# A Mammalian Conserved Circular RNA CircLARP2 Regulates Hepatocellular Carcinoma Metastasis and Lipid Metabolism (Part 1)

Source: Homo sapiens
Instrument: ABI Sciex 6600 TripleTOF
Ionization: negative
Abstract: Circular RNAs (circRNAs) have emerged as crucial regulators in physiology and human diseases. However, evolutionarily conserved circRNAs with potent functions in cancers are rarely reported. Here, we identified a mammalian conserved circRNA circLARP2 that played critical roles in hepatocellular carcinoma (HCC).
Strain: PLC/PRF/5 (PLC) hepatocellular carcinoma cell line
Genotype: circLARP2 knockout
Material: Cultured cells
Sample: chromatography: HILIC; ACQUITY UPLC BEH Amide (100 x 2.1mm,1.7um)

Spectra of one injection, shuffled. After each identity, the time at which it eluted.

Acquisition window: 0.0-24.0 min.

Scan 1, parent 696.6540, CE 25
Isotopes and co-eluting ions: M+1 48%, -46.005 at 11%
392.392: 15 C26H50NO-
618.621: 5
650.648: 100 C42H84NO3-
Scan 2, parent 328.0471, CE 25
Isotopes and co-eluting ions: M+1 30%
191.946: 86
191.965: 23
196.077: 61 C13H10NO-
240.067: 100 C14H10NO3-
284.057: 54 C15H10NO5-
323.741: 19
Scan 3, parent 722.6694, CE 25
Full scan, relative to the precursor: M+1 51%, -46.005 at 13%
265.255: 5 C18H33O-
291.270: 6 C20H35O-
301.947: 5
367.360: 4
392.392: 15 C26H50NO-
420.424: 8
644.632: 4
646.654: 7 C43H84NO2-
676.664: 100 C44H86NO3-
Scan 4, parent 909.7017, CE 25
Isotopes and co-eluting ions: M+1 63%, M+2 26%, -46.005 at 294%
117.087: 14
235.098: 29 C13H15O4-
301.908: 19
485.281: 15
863.696: 100 C59H91O4-
Scan 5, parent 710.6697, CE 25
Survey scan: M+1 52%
198.229: 17
259.138: 15
422.228: 15
505.354: 16
664.665: 100 C43H86NO3-
Scan 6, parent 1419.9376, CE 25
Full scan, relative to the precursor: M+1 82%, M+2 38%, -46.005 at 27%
78.958: 32
152.995: 52 C3H6O5P-
253.218: 100 C16H29O2-
254.219: 5
279.234: 42 C18H31O2-
280.238: 6
281.250: 10 C18H33O2-
303.233: 8 C20H31O2-
316.989: 4
389.212: 32 C19H34O6P-
400.014: 5
407.222: 11 C19H36O7P-
415.227: 8 C21H36O6P-
433.239: 5 C28H33O4-
669.455: 6
691.443: 7
693.451: 6
719.466: 6
1419.918: 11
Scan 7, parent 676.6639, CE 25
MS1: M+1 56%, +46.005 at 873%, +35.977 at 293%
81.949: 3
119.000: 3
154.811: 3
237.221: 5
263.239: 5 C18H31O-
265.255: 17 C18H33O-
278.166: 3
291.270: 18 C20H35O-
349.349: 11 C24H45O-
366.375: 10 C24H48NO-
367.360: 8 C24H47O2-
392.391: 53 C26H50NO-
394.406: 4 C26H52NO-
408.385: 10 C26H50NO2-
420.422: 12 C28H54NO-
505.997: 4
628.642: 7 C43H82NO-
630.621: 7 C42H80NO2-
644.638: 10 C43H82NO2-
646.654: 15 C43H84NO2-
676.663: 100 precursor
Scan 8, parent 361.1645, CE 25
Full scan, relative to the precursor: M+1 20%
157.011: 42
217.792: 20
221.155: 54 C14H21O2-
236.106: 100 C13H16O4-•
277.966: 16
293.177: 87 C17H25O4-
361.162: 20 precursor
Scan 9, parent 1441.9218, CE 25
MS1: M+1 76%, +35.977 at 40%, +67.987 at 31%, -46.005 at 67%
152.996: 31
196.788: 20
253.218: 100 C16H29O2-
279.234: 59 C18H31O2-
389.211: 25
772.844: 17
Scan 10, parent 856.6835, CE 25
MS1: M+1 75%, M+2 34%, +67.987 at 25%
140.011: 4 C2H7NO4P-
281.250: 100 C18H33O2-
301.899: 5
309.282: 4
395.390: 24 C26H51O2-
856.682: 17 precursor
Scan 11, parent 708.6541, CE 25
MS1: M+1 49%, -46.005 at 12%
237.223: 5 C16H29O-
263.239: 5 C18H31O-
380.391: 6 C25H50NO-
406.406: 17 C27H52NO-
632.638: 7 C42H82NO2-
662.648: 100 C43H84NO3-

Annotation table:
1 (696.6540): C42H85NO3, [M+HCOO]-: Cer 42:0;O2 or an isomer (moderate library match). Sum composition; the individual chains are not resolved. (ceramide). tR 926 s.
2 (328.0471): C16H10NO7-; most likely C16H11NO7 as [M-H]-. No structure assigned. Class: Benzene and substituted derivatives. tR 969 s.
Chance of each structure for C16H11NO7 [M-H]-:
  5-[(4-carboxybenzoyl)amino]benzene-1,3-dicarboxylic acid, O=C(O)c1ccc(C(=O)Nc2cc(C(=O)O)cc(C(=O)O)c2)cc1 23%
  5-[(2-carboxybenzoyl)amino]benzene-1,3-dicarboxylic acid, O=C(O)c1cc(NC(=O)c2ccccc2C(=O)O)cc(C(=O)O)c1 7%
  none of these 70%
3 (722.6694): The ion is C45H88NO5-. Class: Sphingolipids. tR 955 s.
4 (909.7017): The ion is C60H93O6-. Class: Prenol lipids. tR 951 s.
5 (710.6697): The ion is C44H88NO5-. Class: Sphingolipids. tR 949 s.
6 (1419.9376): The ion is C79H137O17P2-. Class: Glycerophospholipids. tR 933 s.
7 (676.6639): The ion is C44H86NO3-. Class: Sphingolipids. tR 953 s.
8 (361.1645): C18H26NaO6-; most likely C17H26O4 as [M-H+HCOONa]-. No structure assigned. Another ion of the same compound would help confirm this. tR 1040 s.
9 (1441.9218): The ion is C79H136NaO17P2-. Class: Glycerophospholipids. Another ion of the same compound would help confirm this. tR 930 s.
10 (856.6835): Head-group and chain ions give phosphatidylethanolamine: PE 18:1_26:0, C49H96NO8P, [M-H]-. Chain lengths come from the fragments; sn-positions and double-bond positions are open. tR 954 s.
11 (708.6541): The ion is C44H86NO5-. Class: Sphingolipids. tR 934 s.
